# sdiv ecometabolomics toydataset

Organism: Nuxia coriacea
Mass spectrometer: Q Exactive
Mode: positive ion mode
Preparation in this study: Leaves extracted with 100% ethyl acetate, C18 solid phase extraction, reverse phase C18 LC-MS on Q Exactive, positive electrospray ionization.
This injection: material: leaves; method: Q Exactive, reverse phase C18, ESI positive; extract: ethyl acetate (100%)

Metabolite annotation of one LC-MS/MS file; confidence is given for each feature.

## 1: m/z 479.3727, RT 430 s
57.0709(724) C4H9+|69.0709(374) C5H9+|71.0865(790) C5H11+|85.1020(566) C6H13+|
95.0863(355) C7H11+|101.0604(325) C5H9O2+|107.0862(267) C8H11+|127.0758(947) C7H11O2+|
129.0550(1000) C6H9O3+|479.3746(483) precursor
-> Tentative composition C29H51O5+. Another ion of the same compound would help confirm this. Confidence 0.73.

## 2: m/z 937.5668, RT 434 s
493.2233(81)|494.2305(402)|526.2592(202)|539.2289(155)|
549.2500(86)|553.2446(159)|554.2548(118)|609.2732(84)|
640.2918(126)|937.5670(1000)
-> No confident match or formula.

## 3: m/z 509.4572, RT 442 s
57.0709(901) C4H9+|67.0553(485) C5H7+|71.0865(806) C5H11+|81.0707(565) C6H9+|
83.0863(526) C6H11+|85.1019(503) C6H13+|95.0862(1000) C7H11+|109.1016(445) C8H13+|
239.2373(827) C16H31O+|491.4449(507)
-> Composition C32H61O4+; not identified further. Confidence 0.98.

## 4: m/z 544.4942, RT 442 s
57.0709(667) C4H9+|71.0864(652) C5H11+|81.0708(629) C6H9+|83.0864(456) C6H11+|
85.1020(532) C6H13+|95.0862(1000) C7H11+|97.1019(446) C7H13+|109.1019(528) C8H13+|
239.2371(808) C16H31O+|491.4468(842) C32H59O3+ (2 H2O + NH3 lost)
-> Ion C32H66NO5+, likely [M+NH4]+ of C32H62O5; structure open. Confidence 0.97.

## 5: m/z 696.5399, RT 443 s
81.0707(75) C6H9+|93.0707(64) C7H9+|94.0658(106) C6H8N+|95.0860(67) C7H11+|
250.2531(72) C17H32N+|262.2532(1000) C18H32N+|280.2639(75) C18H34NO+|516.4794(258) C34H62NO2+|
534.4882(65) C34H64NO3+|696.5413(325) precursor
-> Composition C40H74NO8+; not identified further. Confidence 1.00.

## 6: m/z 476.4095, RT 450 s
71.0863(107) C5H11+|95.0861(93) C7H11+|107.0859(99) C8H11+|145.1012(100) C11H13+|
147.1162(84)|159.1169(86) C12H15+|393.3524(127) C29H45+ (CH9NO3 lost)|440.3892(1000) C30H50NO+ (2 H2O lost)|
458.3987(968) C30H52NO2+ (H2O lost)|476.4147(81) precursor
-> Composition C30H54NO3+; not identified further. Confidence 0.98.

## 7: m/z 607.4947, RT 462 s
67.0551(187) C5H7+|71.0865(160) C5H11+|79.0548(144) C6H7+|81.0706(207) C6H9+|
93.0708(154) C7H9+|95.0861(169) C7H11+|151.1123(191) C10H15O+|277.2161(438) C18H29O2+|
313.2734(280) C19H37O3+|589.4830(1000) C37H65O5+ (H2O lost)
-> Tentative composition C37H67O6+.
